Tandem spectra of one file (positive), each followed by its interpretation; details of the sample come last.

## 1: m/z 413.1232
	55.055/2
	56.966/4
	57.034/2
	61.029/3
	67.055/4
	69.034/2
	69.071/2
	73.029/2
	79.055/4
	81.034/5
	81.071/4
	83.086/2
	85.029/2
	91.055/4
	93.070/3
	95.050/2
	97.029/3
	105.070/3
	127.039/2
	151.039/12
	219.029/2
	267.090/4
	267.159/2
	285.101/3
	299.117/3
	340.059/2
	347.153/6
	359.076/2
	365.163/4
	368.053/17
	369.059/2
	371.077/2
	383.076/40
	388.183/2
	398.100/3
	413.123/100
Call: Likely formula C22H20O8 ([M+H]+, ion C22H21O8+). Confidence 0.92. Energy setting: 27.5.
Peak assignments: 55.055 C4H7+ | 57.034 C3H5O+ | 61.029 C2H5O2+ | 67.055 C5H7+ | 69.034 C4H5O+ | 69.071 C5H9+ | 73.029 C3H5O2+ | 79.055 C6H7+ | 81.034 C5H5O+ | 81.071 C6H9+ | 83.086 C6H11+ | 85.029 C4H5O2+ | 91.055 C7H7+ | 93.070 C7H9+ | 95.050 C6H7O+ | 97.029 C5H5O2+ | 105.070 C8H9+ | 127.039 C6H7O3+ | 151.039 C8H7O3+ | 219.029 C11H7O5+ | 359.076 C18H15O8+ (C4H6 lost) | 371.077 C19H15O8+ (C3H6 lost) | 383.076 C20H15O8+ (C2H6 lost) | 413.123 precursor

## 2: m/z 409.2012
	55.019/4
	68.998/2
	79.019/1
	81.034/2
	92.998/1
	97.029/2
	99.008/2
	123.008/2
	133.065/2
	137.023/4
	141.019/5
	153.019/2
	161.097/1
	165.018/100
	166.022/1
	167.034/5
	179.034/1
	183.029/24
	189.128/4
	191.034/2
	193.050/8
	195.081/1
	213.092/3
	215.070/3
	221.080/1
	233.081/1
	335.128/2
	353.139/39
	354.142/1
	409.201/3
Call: Likely formula C25H28O5 ([M+H]+, ion C25H29O5+). Class: Flavonoids. Confidence 0.94. Energy setting: 27.5.
Candidates for C25H28O5 [M+H]+, with the chance of each: CC(C)=CCc1cc(C2COc3cc(O)c(CC=C(C)C)c(O)c3C2=O)ccc1O 0.15 | Euchrenone a16, CC(C)=CCc1c(O)cc(O)c2c1OC(c1ccc3c(c1)CCC(C)(C)O3)CC2=O 0.07 | Euchrestaflavanone A, CC(C)=CCc1cc(C2CC(=O)c3c(O)cc(O)c(CC=C(C)C)c3O2)ccc1O 0.07 | other 0.71
Peak assignments: 55.019 C3H3O+ | 141.019 C6H5O4+ | 165.018 C8H5O4+ | 167.034 C8H7O4+ | 183.029 C8H7O5+ | 189.128 C13H17O+ | 193.050 C10H9O4+ | 353.139 C21H21O5+ (C4H8 lost) | 409.201 precursor

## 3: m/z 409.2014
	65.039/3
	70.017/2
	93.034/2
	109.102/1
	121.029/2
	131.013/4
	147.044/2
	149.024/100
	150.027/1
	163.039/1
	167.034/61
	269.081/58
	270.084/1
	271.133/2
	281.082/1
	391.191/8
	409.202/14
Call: Likely formula C25H28O5 ([M+H]+, ion C25H29O5+). Confidence 0.95. Energy setting: 27.5.
Peak assignments: 149.024 C8H5O3+ | 167.034 C8H7O4+ | 269.081 C16H13O4+ | 391.191 C25H27O4+ (H2O lost) | 409.202 precursor

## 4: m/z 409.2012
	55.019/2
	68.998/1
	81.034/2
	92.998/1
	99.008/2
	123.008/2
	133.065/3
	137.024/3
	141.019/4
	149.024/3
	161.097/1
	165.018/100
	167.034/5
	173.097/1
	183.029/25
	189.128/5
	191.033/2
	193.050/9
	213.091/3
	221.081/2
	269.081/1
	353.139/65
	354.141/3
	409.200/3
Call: Likely formula C25H28O5 ([M+H]+, ion C25H29O5+). Class: Flavonoids. Confidence 0.95. Energy setting: 27.5.
Candidates for C25H28O5 [M+H]+, with the chance of each: CC(C)=CCc1cc(C2COc3cc(O)c(CC=C(C)C)c(O)c3C2=O)ccc1O 0.15 | Euchrenone a16, CC(C)=CCc1c(O)cc(O)c2c1OC(c1ccc3c(c1)CCC(C)(C)O3)CC2=O 0.07 | Euchrestaflavanone A, CC(C)=CCc1cc(C2CC(=O)c3c(O)cc(O)c(CC=C(C)C)c3O2)ccc1O 0.07 | other 0.71
Peak assignments: 141.019 C6H5O4+ | 165.018 C8H5O4+ | 167.034 C8H7O4+ | 183.029 C8H7O5+ | 189.128 C13H17O+ | 193.050 C10H9O4+ | 353.139 C21H21O5+ (C4H8 lost) | 409.200 precursor

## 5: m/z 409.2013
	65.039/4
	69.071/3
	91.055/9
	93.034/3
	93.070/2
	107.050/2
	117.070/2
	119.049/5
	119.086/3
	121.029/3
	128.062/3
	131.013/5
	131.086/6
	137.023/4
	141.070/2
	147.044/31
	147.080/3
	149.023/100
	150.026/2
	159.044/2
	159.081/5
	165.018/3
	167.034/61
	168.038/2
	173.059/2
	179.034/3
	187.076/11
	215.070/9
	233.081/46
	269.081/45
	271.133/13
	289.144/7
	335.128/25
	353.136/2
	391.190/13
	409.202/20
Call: The ion is C25H29O5+. Confidence 1.00. Energy setting: 27.5.
Peak assignments: 65.039 C5H5+ | 91.055 C7H7+ | 119.049 C8H7O+ | 131.086 C10H11+ | 147.044 C9H7O2+ | 149.023 C8H5O3+ | 159.081 C11H11O+ | 167.034 C8H7O4+ | 187.076 C12H11O2+ | 215.070 C13H11O3+ | 233.081 C13H13O4+ | 269.081 C16H13O4+ | 271.133 C17H19O3+ | 289.144 C17H21O4+ | 335.128 C21H19O4+ (C4H10O lost) | 409.202 precursor

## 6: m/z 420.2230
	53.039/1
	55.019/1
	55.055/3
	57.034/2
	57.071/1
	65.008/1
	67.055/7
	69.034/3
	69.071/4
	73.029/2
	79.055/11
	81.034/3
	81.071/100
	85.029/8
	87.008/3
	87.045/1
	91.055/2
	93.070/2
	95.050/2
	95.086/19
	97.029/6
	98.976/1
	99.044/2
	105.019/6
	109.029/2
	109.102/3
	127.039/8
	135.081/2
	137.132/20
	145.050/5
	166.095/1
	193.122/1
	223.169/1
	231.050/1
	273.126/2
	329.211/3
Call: Likely formula C19H30O9 ([M+NH4]+, ion C19H34NO9+). Confidence 0.98. Energy setting: 27.5.
Candidates for C19H30O9 [M+NH4]+, with the chance of each: CC(C)=CCCC(C)=CCOC1OC(COC(=O)CC(=O)O)C(O)C(O)C1O 0.20 | C=CC(C)(CCC=C(C)C)OC1OC(COC(=O)CC(=O)O)C(O)C(O)C1O 0.16 | other 0.64
Peak assignments: 67.055 C5H7+ | 69.071 C5H9+ | 79.055 C6H7+ | 81.071 C6H9+ | 85.029 C4H5O2+ | 95.086 C7H11+ | 97.029 C5H5O2+ | 105.019 C3H5O4+ | 127.039 C6H7O3+ | 137.132 C10H17+ | 145.050 C6H9O4+

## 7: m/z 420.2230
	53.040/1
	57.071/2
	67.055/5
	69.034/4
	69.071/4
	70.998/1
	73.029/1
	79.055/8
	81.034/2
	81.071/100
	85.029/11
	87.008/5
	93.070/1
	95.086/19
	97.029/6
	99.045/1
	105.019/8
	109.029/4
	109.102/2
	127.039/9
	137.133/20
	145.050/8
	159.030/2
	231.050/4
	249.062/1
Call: Likely formula C19H30O9 ([M+NH4]+, ion C19H34NO9+). Confidence 0.99. Energy setting: 27.5.
Candidates for C19H30O9 [M+NH4]+, with the chance of each: CC(C)=CCCC(C)=CCOC1OC(COC(=O)CC(=O)O)C(O)C(O)C1O 0.20 | C=CC(C)(CCC=C(C)C)OC1OC(COC(=O)CC(=O)O)C(O)C(O)C1O 0.16 | other 0.64
Peak assignments: 67.055 C5H7+ | 69.071 C5H9+ | 79.055 C6H7+ | 81.071 C6H9+ | 85.029 C4H5O2+ | 87.008 C3H3O3+ | 95.086 C7H11+ | 97.029 C5H5O2+ | 105.019 C3H5O4+ | 127.039 C6H7O3+ | 137.133 C10H17+ | 145.050 C6H9O4+

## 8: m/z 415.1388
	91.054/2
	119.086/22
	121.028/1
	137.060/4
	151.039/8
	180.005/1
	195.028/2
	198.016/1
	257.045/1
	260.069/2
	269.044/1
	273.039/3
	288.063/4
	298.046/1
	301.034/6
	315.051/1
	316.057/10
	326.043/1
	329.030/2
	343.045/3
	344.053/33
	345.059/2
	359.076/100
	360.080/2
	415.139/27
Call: Likely formula C22H22O8 ([M+H]+, ion C22H23O8+). Confidence 0.98. Energy setting: 27.5.
Peak assignments: 119.086 C9H11+ | 137.060 C8H9O2+ | 151.039 C8H7O3+ | 301.034 C15H9O7+ | 316.057 C16H12O7+• | 344.053 C17H12O8+• | 359.076 C18H15O8+ (C4H8 lost) | 415.139 precursor

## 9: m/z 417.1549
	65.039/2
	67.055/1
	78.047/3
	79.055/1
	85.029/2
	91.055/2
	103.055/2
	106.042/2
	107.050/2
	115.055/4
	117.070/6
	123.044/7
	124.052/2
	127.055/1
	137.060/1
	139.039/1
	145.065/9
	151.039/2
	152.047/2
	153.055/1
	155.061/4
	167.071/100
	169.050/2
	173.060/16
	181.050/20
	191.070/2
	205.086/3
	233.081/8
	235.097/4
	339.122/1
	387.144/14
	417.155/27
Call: The ion is C22H25O8+. Confidence 0.99. Energy setting: 27.5.
Candidates for C22H26O9 [M+H-H2O]+, with the chance of each: Ciwujiatone, COc1cc(C(=O)C2COC(c3cc(OC)c(O)c(OC)c3)C2CO)cc(OC)c1O 0.34 | other 0.66
Peak assignments: 117.070 C9H9+ | 123.044 C7H7O2+ | 145.065 C10H9O+ | 167.071 C9H11O3+ | 173.060 C11H9O2+ | 181.050 C9H9O4+ | 233.081 C13H13O4+ | 387.144 C21H23O7+ (CH2O lost) | 417.155 precursor

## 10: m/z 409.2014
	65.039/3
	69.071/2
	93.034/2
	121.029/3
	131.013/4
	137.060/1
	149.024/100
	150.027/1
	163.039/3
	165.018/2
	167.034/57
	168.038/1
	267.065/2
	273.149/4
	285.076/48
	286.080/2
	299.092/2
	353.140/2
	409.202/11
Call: Likely formula C25H28O5 ([M+H]+, ion C25H29O5+). Confidence 0.95. Energy setting: 27.5.
Peak assignments: 149.024 C8H5O3+ | 167.034 C8H7O4+ | 285.076 C16H13O5+ | 409.202 precursor

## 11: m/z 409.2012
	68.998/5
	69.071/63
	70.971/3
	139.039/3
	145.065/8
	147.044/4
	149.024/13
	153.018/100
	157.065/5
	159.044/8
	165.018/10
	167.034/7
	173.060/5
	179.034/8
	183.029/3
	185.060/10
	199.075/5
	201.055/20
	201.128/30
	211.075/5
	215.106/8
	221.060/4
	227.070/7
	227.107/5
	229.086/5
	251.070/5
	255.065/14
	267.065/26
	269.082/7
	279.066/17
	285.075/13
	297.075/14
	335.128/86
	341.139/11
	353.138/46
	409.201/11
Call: Likely formula C25H28O5 ([M+H]+, ion C25H29O5+). Confidence 0.94. Energy setting: 27.5.
Candidates for C25H28O5 [M+H]+, with the chance of each: Abyssinone V, CC(C)=CCc1cc(C2CC(=O)c3c(O)cc(O)cc3O2)cc(CC=C(C)C)c1O 0.36 | CC(C)=CCc1cc(C2CC(=O)c3c(O)cc(O)cc3O2)cc2c1OC(C)(C)CC2 0.05 | other 0.59
Peak assignments: 68.998 C3HO2+ | 69.071 C5H9+ | 145.065 C10H9O+ | 149.024 C8H5O3+ | 153.018 C7H5O4+ | 157.065 C11H9O+ | 159.044 C10H7O2+ | 165.018 C8H5O4+ | 167.034 C8H7O4+ | 173.060 C11H9O2+ | 179.034 C9H7O4+ | 185.060 C12H9O2+ | 199.075 C13H11O2+ | 201.055 C12H9O3+ | 201.128 C14H17O+ | 211.075 C14H11O2+ | 221.060 C15H9O2+ | 227.070 C14H11O3+ | 227.107 C15H15O2+ | 229.086 C14H13O3+ | 251.070 C16H11O3+ | 255.065 C15H11O4+ | 267.065 C16H11O4+ | 269.082 C16H13O4+ | 279.066 C17H11O4+ | 285.075 C16H13O5+ | 297.075 C17H13O5+ | 335.128 C21H19O4+ (C4H10O lost) | 341.139 C20H21O5+ (C5H8 lost) | 353.138 C21H21O5+ (C4H8 lost) | 409.201 precursor

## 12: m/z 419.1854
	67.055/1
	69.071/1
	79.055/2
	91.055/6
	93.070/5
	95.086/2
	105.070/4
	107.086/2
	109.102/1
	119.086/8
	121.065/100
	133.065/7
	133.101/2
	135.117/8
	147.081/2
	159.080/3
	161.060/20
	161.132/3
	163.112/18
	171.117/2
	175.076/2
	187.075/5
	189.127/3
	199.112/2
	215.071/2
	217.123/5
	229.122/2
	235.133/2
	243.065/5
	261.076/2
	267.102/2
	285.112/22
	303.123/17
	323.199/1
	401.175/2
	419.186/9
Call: Tentative composition C26H27O5+. Confidence 0.56. Energy setting: 27.5.
Peak assignments: 91.055 C7H7+ | 93.070 C7H9+ | 119.086 C9H11+ | 121.065 C8H9O+ | 133.065 C9H9O+ | 135.117 C10H15+ | 161.060 C10H9O2+ | 163.112 C11H15O+ | 187.075 C12H11O2+ | 217.123 C14H17O2+ | 243.065 C14H11O4+ | 285.112 C17H17O4+ | 303.123 C17H19O5+ | 419.186 precursor

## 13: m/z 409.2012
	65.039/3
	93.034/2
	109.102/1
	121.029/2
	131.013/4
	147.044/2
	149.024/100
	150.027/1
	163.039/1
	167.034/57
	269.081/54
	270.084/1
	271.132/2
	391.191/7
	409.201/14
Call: Likely formula C25H28O5 ([M+H]+, ion C25H29O5+). Confidence 0.95. Energy setting: 27.5.
Peak assignments: 149.024 C8H5O3+ | 167.034 C8H7O4+ | 269.081 C16H13O4+ | 391.191 C25H27O4+ (H2O lost) | 409.201 precursor

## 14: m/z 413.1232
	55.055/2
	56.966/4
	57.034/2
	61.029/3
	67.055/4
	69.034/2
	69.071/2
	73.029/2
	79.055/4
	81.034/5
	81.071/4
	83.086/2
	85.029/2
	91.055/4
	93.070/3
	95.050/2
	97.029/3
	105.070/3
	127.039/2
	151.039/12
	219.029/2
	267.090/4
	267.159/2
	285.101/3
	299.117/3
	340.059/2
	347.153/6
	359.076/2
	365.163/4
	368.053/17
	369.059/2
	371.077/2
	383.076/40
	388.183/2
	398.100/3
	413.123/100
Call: Likely formula C22H20O8 ([M+H]+, ion C22H21O8+). Confidence 0.92. Energy setting: 27.5.
Peak assignments: 55.055 C4H7+ | 57.034 C3H5O+ | 61.029 C2H5O2+ | 67.055 C5H7+ | 69.034 C4H5O+ | 69.071 C5H9+ | 73.029 C3H5O2+ | 79.055 C6H7+ | 81.034 C5H5O+ | 81.071 C6H9+ | 83.086 C6H11+ | 85.029 C4H5O2+ | 91.055 C7H7+ | 93.070 C7H9+ | 95.050 C6H7O+ | 97.029 C5H5O2+ | 105.070 C8H9+ | 127.039 C6H7O3+ | 151.039 C8H7O3+ | 219.029 C11H7O5+ | 359.076 C18H15O8+ (C4H6 lost) | 371.077 C19H15O8+ (C3H6 lost) | 383.076 C20H15O8+ (C2H6 lost) | 413.123 precursor

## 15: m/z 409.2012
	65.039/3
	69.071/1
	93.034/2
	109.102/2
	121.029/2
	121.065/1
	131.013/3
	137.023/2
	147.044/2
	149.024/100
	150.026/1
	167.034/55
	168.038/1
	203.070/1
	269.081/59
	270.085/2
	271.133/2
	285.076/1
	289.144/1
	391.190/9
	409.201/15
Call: Likely formula C25H28O5 ([M+H]+, ion C25H29O5+). Confidence 0.95. Energy setting: 27.5.
Peak assignments: 149.024 C8H5O3+ | 167.034 C8H7O4+ | 269.081 C16H13O4+ | 391.190 C25H27O4+ (H2O lost) | 409.201 precursor

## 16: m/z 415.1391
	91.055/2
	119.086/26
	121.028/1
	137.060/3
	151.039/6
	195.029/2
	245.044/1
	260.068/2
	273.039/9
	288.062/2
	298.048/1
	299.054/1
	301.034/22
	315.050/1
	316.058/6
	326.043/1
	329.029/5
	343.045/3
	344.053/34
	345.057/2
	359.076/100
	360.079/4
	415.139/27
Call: Likely formula C22H22O8 ([M+H]+, ion C22H23O8+). Confidence 0.98. Energy setting: 27.5.
Peak assignments: 119.086 C9H11+ | 151.039 C8H7O3+ | 273.039 C14H9O6+ | 301.034 C15H9O7+ | 329.029 C16H9O8+ (C6H14 lost) | 344.053 C17H12O8+• | 359.076 C18H15O8+ (C4H8 lost) | 415.139 precursor

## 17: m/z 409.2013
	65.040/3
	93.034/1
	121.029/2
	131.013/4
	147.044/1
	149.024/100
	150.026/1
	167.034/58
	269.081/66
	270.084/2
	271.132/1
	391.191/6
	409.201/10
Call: Likely formula C25H28O5 ([M+H]+, ion C25H29O5+). Confidence 0.95. Energy setting: 27.5.
Peak assignments: 149.024 C8H5O3+ | 167.034 C8H7O4+ | 269.081 C16H13O4+ | 391.191 C25H27O4+ (H2O lost) | 409.201 precursor

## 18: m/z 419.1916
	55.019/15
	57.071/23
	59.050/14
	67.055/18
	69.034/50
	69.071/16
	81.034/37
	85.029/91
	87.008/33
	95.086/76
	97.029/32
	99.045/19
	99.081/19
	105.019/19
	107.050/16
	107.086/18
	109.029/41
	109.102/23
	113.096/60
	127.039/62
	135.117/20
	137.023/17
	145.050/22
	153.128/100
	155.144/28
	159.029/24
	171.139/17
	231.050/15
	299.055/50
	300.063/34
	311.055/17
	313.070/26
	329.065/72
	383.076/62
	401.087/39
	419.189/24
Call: The ion is C19H31O10+. Confidence 0.98. Energy setting: 27.5.
Peak assignments: 55.019 C3H3O+ | 57.071 C4H9+ | 59.050 C3H7O+ | 67.055 C5H7+ | 69.034 C4H5O+ | 69.071 C5H9+ | 81.034 C5H5O+ | 85.029 C4H5O2+ | 87.008 C3H3O3+ | 95.086 C7H11+ | 97.029 C5H5O2+ | 99.045 C5H7O2+ | 99.081 C6H11O+ | 105.019 C3H5O4+ | 107.050 C7H7O+ | 107.086 C8H11+ | 109.029 C6H5O2+ | 109.102 C8H13+ | 113.096 C7H13O+ | 127.039 C6H7O3+ | 135.117 C10H15+ | 137.023 C7H5O3+ | 145.050 C6H9O4+ | 153.128 C10H17O+ | 155.144 C10H19O+ | 159.029 C6H7O5+ | 171.139 C10H19O2+ | 231.050 C9H11O7+ | 419.189 precursor

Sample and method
Study organism: Rhynchosia volubilis
Instrument: Q Exactive
Study: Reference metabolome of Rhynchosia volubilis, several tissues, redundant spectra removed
